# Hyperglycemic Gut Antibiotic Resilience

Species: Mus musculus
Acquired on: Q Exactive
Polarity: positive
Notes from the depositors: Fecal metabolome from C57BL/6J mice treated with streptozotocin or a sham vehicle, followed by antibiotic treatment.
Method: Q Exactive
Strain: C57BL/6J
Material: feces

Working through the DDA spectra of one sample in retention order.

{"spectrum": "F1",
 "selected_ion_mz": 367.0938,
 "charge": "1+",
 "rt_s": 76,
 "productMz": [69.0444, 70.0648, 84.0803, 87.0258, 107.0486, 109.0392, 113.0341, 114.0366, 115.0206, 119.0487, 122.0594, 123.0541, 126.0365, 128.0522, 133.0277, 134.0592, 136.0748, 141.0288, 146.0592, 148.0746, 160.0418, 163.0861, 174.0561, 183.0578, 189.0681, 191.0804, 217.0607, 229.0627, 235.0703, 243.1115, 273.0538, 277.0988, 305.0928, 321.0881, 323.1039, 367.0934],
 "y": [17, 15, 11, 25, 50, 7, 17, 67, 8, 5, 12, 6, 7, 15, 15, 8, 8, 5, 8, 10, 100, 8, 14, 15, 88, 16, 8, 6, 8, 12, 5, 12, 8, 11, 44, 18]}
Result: The ion is C16H19N2O6S+.
Peak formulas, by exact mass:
- m/z 69.0444 C3H5N2+
- m/z 70.0648 C4H8N+
- m/z 84.0803 C5H10N+
- m/z 87.0258 C4H7S+
- m/z 107.0486 C7H7O+
- m/z 109.0392 C5H5N2O+
- m/z 113.0341 C4H5N2O2+
- m/z 114.0366 C5H8NS+
- m/z 115.0206 C5H7OS+
- m/z 119.0487 C8H7O+
- m/z 122.0594 C7H8NO+
- m/z 123.0541 C6H7N2O+
- m/z 126.0365 C6H8NS+
- m/z 128.0522 C6H10NS+
- m/z 133.0277 C8H5O2+
- m/z 134.0592 C8H8NO+
- m/z 136.0748 C8H10NO+
- m/z 141.0288 C5H5N2O3+
- m/z 146.0592 C9H8NO+
- m/z 148.0746 C9H10NO+
- m/z 160.0418 C6H10NO2S+
- m/z 163.0861 C9H11N2O+
- m/z 183.0578 C8H11N2OS+ loss of C8H8O5
- m/z 191.0804 C10H11N2O2+ loss of C6H8O4S
- m/z 229.0627 C9H13N2O3S+ loss of C7H6O3
- m/z 235.0703 C11H11N2O4+ loss of C5H8O2S
- m/z 243.1115 C14H15N2O2+ loss of C2H4O4S
- m/z 277.0988 C14H17N2O2S+ loss of C2H2O4
- m/z 305.0928 C15H17N2O3S+ loss of CH2O3
- m/z 321.0881 C15H17N2O4S+ loss of CH2O2
- m/z 323.1039 C15H19N2O4S+ loss of CO2
- m/z 367.0934 C16H19N2O6S+ (precursor)

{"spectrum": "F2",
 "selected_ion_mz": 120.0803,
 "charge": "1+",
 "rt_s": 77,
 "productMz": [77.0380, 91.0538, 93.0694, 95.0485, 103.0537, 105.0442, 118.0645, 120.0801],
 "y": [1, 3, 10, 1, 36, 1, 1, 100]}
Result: The ion is C8H10N+. Possibly formed in the source.
Peak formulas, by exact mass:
- m/z 91.0538 C7H7+ loss of CH3N
- m/z 93.0694 C7H9+ loss of HCN
- m/z 103.0537 C8H7+ loss of NH3
- m/z 120.0801 C8H10N+ (precursor)

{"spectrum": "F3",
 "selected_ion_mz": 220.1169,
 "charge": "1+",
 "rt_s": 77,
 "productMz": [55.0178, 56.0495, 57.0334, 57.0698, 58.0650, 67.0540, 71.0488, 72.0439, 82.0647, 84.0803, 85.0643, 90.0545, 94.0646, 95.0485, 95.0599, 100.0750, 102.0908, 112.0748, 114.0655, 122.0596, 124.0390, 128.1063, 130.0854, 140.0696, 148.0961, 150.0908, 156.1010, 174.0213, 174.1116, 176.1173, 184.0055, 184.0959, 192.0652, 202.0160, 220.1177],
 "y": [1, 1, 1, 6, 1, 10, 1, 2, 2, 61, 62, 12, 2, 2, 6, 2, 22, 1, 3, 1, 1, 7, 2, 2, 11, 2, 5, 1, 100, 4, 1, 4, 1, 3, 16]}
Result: C9H18NO5+; most likely C9H17NO5 as [M+H]+. No structure assigned. Likely class: Carboxylic acids and derivatives.
Peak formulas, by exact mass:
- m/z 57.0698 C4H9+ loss of C5H9NO5
- m/z 67.0540 C5H7+ loss of C4H11NO5
- m/z 84.0803 C5H10N+ loss of C4H8O5
- m/z 85.0643 C5H9O+ loss of C4H9NO4
- m/z 90.0545 C3H8NO2+ loss of C6H10O3
- m/z 102.0908 C5H12NO+ loss of C4H6O4
- m/z 128.1063 C7H14NO+ loss of C2H4O4
- m/z 148.0961 C6H14NO3+ loss of C3H4O2
- m/z 156.1010 C8H14NO2+ loss of CH2O2 + H2O
- m/z 174.1116 C8H16NO3+ loss of CH2O2
- m/z 184.0959 C9H14NO3+ loss of 2 H2O
- m/z 220.1177 C9H18NO5+ (precursor)

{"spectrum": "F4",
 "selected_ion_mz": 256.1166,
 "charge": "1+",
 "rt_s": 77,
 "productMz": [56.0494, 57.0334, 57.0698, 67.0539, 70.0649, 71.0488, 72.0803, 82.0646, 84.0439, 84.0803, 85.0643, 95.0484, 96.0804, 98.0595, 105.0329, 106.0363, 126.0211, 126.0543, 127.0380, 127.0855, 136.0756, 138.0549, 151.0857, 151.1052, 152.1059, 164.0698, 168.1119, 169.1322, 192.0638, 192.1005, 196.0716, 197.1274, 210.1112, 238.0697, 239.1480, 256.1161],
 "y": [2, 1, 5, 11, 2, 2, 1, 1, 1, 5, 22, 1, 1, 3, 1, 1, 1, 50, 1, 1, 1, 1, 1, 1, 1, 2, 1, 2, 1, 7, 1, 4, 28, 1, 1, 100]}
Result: Ion formula probably C12H18NO5+.
Peak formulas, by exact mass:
- m/z 56.0494 C3H6N+
- m/z 57.0698 C4H9+ loss of C8H9NO5
- m/z 67.0539 C5H7+ loss of C7H11NO5
- m/z 70.0649 C4H8N+ loss of C8H10O5
- m/z 84.0803 C5H10N+ loss of C7H8O5
- m/z 85.0643 C5H9O+ loss of C7H9NO4
- m/z 98.0595 C5H8NO+ loss of C7H10O4
- m/z 126.0543 C6H8NO2+ loss of C6H10O3
- m/z 164.0698 C9H10NO2+ loss of C3H8O3
- m/z 192.1005 C11H14NO2+ loss of CH2O2 + H2O
- m/z 210.1112 C11H16NO3+ loss of CH2O2
- m/z 256.1161 C12H18NO5+ (precursor)

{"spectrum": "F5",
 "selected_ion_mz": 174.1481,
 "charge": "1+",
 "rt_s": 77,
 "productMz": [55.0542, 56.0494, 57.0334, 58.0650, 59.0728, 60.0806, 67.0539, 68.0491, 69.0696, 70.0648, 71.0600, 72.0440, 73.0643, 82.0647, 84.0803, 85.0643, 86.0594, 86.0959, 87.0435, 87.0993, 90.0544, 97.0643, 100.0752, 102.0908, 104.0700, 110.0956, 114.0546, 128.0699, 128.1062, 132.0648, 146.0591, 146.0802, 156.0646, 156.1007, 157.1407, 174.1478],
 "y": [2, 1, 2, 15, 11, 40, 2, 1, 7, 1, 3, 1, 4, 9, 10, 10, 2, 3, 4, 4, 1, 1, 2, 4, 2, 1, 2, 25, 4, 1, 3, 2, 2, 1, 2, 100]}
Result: The ion is C9H20NO2+. Likely class: Carboxylic acids and derivatives.
Peak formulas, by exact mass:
- m/z 55.0542 C4H7+ loss of C5H13NO2
- m/z 57.0334 C3H5O+ loss of C6H15NO
- m/z 58.0650 C3H8N+ loss of C6H12O2
- m/z 60.0806 C3H10N+ loss of C6H10O2
- m/z 67.0539 C5H7+ loss of C4H13NO2
- m/z 69.0696 C5H9+ loss of C4H11NO2
- m/z 73.0643 C4H9O+ loss of C5H11NO
- m/z 82.0647 C5H8N+ loss of C4H12O2
- m/z 84.0803 C5H10N+ loss of C4H10O2
- m/z 85.0643 C5H9O+ loss of C4H11NO
- m/z 86.0594 C4H8NO+ loss of C5H12O
- m/z 86.0959 C5H12N+ loss of C4H8O2
- m/z 87.0435 C4H7O2+ loss of C5H13N
- m/z 100.0752 C5H10NO+ loss of C4H10O
- m/z 102.0908 C5H12NO+ loss of C4H8O
- m/z 128.1062 C7H14NO+ loss of C2H6O
- m/z 174.1478 C9H20NO2+ (precursor)
Possible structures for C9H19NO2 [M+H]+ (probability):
- 3-methyl-2-(trimethylammonio)pentanoate, CCC(C)C(C(=O)[O-])[N+](C)(C)C 0.17
- [(1S)-1-carboxy-3-methylbutyl]-trimethylazanium, CC(C)CC(C(=O)[O-])[N+](C)(C)C 0.11
- something else 0.72

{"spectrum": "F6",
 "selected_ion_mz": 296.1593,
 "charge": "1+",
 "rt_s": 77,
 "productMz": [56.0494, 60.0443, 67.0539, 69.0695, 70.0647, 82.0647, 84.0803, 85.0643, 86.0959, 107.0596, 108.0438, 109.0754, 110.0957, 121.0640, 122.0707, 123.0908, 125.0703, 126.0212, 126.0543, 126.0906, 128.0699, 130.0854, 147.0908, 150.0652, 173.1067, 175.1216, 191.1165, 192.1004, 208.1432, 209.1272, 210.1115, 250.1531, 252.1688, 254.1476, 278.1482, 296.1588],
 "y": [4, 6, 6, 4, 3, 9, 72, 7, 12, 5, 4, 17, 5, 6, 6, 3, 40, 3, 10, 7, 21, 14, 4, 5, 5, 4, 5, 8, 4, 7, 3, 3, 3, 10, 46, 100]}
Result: The ion is C14H22N3O4+. Likely class: Carboxylic acids and derivatives.
Peak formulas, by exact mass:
- m/z 56.0494 C3H6N+
- m/z 60.0443 C2H6NO+
- m/z 67.0539 C5H7+
- m/z 69.0695 C5H9+
- m/z 70.0647 C4H8N+
- m/z 82.0647 C5H8N+
- m/z 84.0803 C5H10N+
- m/z 85.0643 C5H9O+
- m/z 86.0959 C5H12N+
- m/z 107.0596 C6H7N2+ loss of C8H15NO4
- m/z 108.0438 C6H6NO+ loss of C8H16N2O3
- m/z 109.0754 C6H9N2+ loss of C8H13NO4
- m/z 110.0957 C7H12N+ loss of C7H10N2O4
- m/z 121.0640 C8H9O+ loss of C6H13N3O3
- m/z 122.0707 C6H8N3+ loss of C8H14O4
- m/z 123.0908 C7H11N2+ loss of C7H11NO4
- m/z 125.0703 C6H9N2O+ loss of C8H13NO3
- m/z 126.0543 C6H8NO2+ loss of C8H14N2O2
- m/z 126.0906 C7H12NO+ loss of C7H10N2O3
- m/z 128.0699 C6H10NO2+ loss of C8H12N2O2
- m/z 130.0854 C6H12NO2+ loss of C8H10N2O2
- m/z 147.0908 C9H11N2+ loss of C5H11NO4
- m/z 150.0652 C7H8N3O+ loss of C7H14O3
- m/z 173.1067 C11H13N2+ loss of C3H9NO4
- m/z 175.1216 C11H15N2+ loss of C3H7NO4
- m/z 191.1165 C11H15N2O+ loss of C3H7NO3
- m/z 192.1004 C11H14NO2+ loss of C3H8N2O2
- m/z 208.1432 C11H18N3O+ loss of C3H4O3
- m/z 209.1272 C11H17N2O2+ loss of C3H5NO2
- m/z 210.1115 C11H16NO3+ loss of C3H6N2O
- m/z 250.1531 C13H20N3O2+ loss of CH2O2
- m/z 252.1688 C13H22N3O2+ loss of CO2
- m/z 254.1476 C12H20N3O3+ loss of C2H2O
- m/z 278.1482 C14H20N3O3+ loss of H2O
- m/z 296.1588 C14H22N3O4+ (precursor)

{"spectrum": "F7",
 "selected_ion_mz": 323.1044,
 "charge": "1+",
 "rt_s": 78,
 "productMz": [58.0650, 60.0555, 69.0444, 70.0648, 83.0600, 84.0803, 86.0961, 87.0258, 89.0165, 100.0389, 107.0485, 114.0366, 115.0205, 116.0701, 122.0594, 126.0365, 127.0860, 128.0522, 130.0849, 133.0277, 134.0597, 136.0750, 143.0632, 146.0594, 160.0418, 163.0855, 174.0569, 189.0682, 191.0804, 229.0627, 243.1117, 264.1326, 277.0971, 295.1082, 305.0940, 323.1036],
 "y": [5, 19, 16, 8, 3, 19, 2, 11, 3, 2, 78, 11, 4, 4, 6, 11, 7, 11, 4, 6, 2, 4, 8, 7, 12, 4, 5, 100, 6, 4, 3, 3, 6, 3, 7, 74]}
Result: Ion formula probably C15H19N2O4S+.
Peak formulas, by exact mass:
- m/z 58.0650 C3H8N+
- m/z 69.0444 C3H5N2+
- m/z 70.0648 C4H8N+
- m/z 84.0803 C5H10N+
- m/z 87.0258 C4H7S+
- m/z 107.0485 C7H7O+
- m/z 114.0366 C5H8NS+
- m/z 115.0205 C5H7OS+
- m/z 116.0701 C5H10NO2+
- m/z 122.0594 C7H8NO+
- m/z 126.0365 C6H8NS+ loss of C9H11NO4
- m/z 127.0860 C6H11N2O+ loss of C9H8O3S
- m/z 128.0522 C6H10NS+ loss of C9H9NO4
- m/z 133.0277 C8H5O2+ loss of C7H14N2O2S
- m/z 143.0632 C6H11N2S+ loss of C9H8O4
- m/z 146.0594 C9H8NO+ loss of C6H11NO3S
- m/z 160.0418 C6H10NO2S+ loss of C9H9NO2
- m/z 163.0855 C9H11N2O+ loss of C6H8O3S
- m/z 174.0569 C7H12NO2S+ loss of C8H7NO2
- m/z 189.0682 C7H13N2O2S+ loss of C8H6O2
- m/z 191.0804 C10H11N2O2+ loss of C5H8O2S
- m/z 229.0627 C9H13N2O3S+ loss of C6H6O
- m/z 305.0940 C15H17N2O3S+ loss of H2O
- m/z 323.1036 C15H19N2O4S+ (precursor)

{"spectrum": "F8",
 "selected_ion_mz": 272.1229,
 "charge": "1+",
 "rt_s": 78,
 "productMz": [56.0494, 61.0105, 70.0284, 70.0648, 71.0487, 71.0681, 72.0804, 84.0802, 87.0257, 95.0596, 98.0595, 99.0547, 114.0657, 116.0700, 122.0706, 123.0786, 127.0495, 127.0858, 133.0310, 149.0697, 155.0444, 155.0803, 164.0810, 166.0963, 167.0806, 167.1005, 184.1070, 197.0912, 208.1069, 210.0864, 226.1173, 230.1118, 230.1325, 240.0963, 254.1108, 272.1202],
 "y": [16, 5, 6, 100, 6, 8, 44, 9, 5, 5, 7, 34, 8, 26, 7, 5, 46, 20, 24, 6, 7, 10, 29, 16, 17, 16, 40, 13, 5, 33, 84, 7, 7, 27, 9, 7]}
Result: C11H18N3O5+; most likely C11H17N3O5 as [M+H]+. No structure assigned.
Peak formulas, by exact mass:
- m/z 56.0494 C3H6N+
- m/z 70.0284 C3H4NO+
- m/z 70.0648 C4H8N+
- m/z 71.0487 C4H7O+
- m/z 72.0804 C4H10N+
- m/z 84.0802 C5H10N+ loss of C6H8N2O5
- m/z 95.0596 C5H7N2+ loss of C6H11NO5
- m/z 98.0595 C5H8NO+ loss of C6H10N2O4
- m/z 99.0547 C4H7N2O+ loss of C7H11NO4
- m/z 114.0657 C4H8N3O+ loss of C7H10O4
- m/z 116.0700 C5H10NO2+ loss of C6H8N2O3
- m/z 122.0706 C6H8N3+ loss of C5H10O5
- m/z 127.0495 C5H7N2O2+ loss of C6H11NO3
- m/z 127.0858 C6H11N2O+ loss of C5H7NO4
- m/z 149.0697 C8H9N2O+ loss of C3H9NO4
- m/z 155.0444 C6H7N2O3+ loss of C5H11NO2
- m/z 155.0803 C7H11N2O2+ loss of C4H7NO3
- m/z 164.0810 C8H10N3O+ loss of C3H8O4
- m/z 166.0963 C8H12N3O+ loss of C3H6O4
- m/z 167.0806 C8H11N2O2+ loss of C3H7NO3
- m/z 184.1070 C8H14N3O2+ loss of C3H4O3
- m/z 197.0912 C9H13N2O3+ loss of C2H5NO2
- m/z 208.1069 C10H14N3O2+ loss of CH2O2 + H2O
- m/z 210.0864 C9H12N3O3+ loss of C2H6O2
- m/z 226.1173 C10H16N3O3+ loss of CH2O2
- m/z 230.1118 C9H16N3O4+ loss of C2H2O
- m/z 240.0963 C10H14N3O4+ loss of CH4O
- m/z 272.1202 C11H18N3O5+ (precursor)
